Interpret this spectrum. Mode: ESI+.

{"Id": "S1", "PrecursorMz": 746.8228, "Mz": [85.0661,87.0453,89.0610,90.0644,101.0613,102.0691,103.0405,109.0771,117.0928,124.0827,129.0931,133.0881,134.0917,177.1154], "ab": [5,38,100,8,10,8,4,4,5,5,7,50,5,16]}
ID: Not annotated. Retention 8.4 min.

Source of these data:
Organism or sample type: Escherichia coli
MS platform: Orbitrap ID-X
Preparation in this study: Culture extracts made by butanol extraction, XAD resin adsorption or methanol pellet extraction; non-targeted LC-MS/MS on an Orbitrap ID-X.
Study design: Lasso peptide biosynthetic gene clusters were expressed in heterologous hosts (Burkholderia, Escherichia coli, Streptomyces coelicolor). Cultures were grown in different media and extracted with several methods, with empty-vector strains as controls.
Run details: method: Orbitrap ID-X LC-MS/MS; extract: XAD resin
Study: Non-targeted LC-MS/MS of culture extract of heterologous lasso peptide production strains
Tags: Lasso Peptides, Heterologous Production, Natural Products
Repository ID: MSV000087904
